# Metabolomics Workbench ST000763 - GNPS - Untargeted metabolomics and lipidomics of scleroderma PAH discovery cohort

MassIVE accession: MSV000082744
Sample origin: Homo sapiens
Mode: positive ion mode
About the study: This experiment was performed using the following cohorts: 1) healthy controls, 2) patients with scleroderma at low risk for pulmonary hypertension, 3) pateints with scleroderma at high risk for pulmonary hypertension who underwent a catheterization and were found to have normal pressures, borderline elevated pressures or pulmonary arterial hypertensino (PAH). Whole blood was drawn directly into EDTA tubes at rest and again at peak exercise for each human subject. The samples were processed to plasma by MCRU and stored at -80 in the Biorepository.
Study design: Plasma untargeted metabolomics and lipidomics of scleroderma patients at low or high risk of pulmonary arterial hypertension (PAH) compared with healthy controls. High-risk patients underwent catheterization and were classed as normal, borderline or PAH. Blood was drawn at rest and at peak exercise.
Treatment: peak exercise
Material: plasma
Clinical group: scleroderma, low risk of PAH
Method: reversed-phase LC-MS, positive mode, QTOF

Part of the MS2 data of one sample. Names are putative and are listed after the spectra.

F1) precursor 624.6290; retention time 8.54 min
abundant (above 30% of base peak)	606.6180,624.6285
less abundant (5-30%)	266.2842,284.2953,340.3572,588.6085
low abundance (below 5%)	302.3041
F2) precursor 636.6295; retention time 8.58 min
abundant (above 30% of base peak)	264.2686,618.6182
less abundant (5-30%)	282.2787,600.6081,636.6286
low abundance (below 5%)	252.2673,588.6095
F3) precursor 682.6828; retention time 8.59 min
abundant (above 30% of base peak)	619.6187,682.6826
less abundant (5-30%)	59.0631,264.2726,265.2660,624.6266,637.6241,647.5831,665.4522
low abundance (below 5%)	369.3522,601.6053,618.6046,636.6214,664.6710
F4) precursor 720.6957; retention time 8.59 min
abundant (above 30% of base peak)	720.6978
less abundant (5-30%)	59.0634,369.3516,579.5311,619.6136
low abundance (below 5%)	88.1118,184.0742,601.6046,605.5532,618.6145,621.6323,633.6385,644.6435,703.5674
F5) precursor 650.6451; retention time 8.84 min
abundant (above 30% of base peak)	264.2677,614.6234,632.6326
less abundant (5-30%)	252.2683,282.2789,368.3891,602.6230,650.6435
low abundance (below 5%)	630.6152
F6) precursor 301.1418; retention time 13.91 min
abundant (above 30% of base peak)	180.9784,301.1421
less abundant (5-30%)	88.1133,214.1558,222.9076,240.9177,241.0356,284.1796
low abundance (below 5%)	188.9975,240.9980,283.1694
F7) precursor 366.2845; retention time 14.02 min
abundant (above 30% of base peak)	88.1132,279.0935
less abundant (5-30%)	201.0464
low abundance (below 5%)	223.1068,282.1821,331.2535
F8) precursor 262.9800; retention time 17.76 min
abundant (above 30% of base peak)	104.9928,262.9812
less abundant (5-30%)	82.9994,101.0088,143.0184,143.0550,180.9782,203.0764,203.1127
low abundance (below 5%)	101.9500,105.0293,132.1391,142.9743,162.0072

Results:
F1 (624.6290): Cer 40:0;O2, C40H81NO3, [M+H]+ (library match). Compound class: ceramide.
Peaks:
  266.2842 = C18H36N+
  284.2953 = C18H38NO+
  302.3041 = C18H40NO2+
  340.3572 = C22H46NO+
  588.6085 = C40H78NO+ (2 H2O lost)
  606.6180 = C40H80NO2+ (H2O lost)
  624.6285 = C40H82NO3+ (precursor)
F2 (636.6295): Lipid: Cer 18:1;O2/23:0 (C41H81NO3, [M+H]+).
Peaks:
  252.2673 = C17H34N+
  264.2686 = C18H34N+
  282.2787 = C18H36NO+
  600.6081 = C41H78NO+ (2 H2O lost)
  618.6182 = C41H80NO2+ (H2O lost)
  636.6286 = C41H82NO3+ (precursor)
F3 (682.6828): Not annotated.
F4 (720.6957): Unassigned.
F5 (650.6451): [M+H]+ of Cer 18:1;O2/24:0, C42H83NO3 (rule-based lipid annotation).
Peaks:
  252.2683 = C17H34N+
  264.2677 = C18H34N+
  282.2789 = C18H36NO+
  368.3891 = C24H50NO+
  602.6230 = C41H80NO+ (CH4O2 lost)
  614.6234 = C42H80NO+ (2 H2O lost)
  632.6326 = C42H82NO2+ (H2O lost)
  650.6435 = C42H84NO3+ (precursor)
F6 (301.1418): Not annotated.
F7 (366.2845): Unassigned.
F8 (262.9800): Unknown.
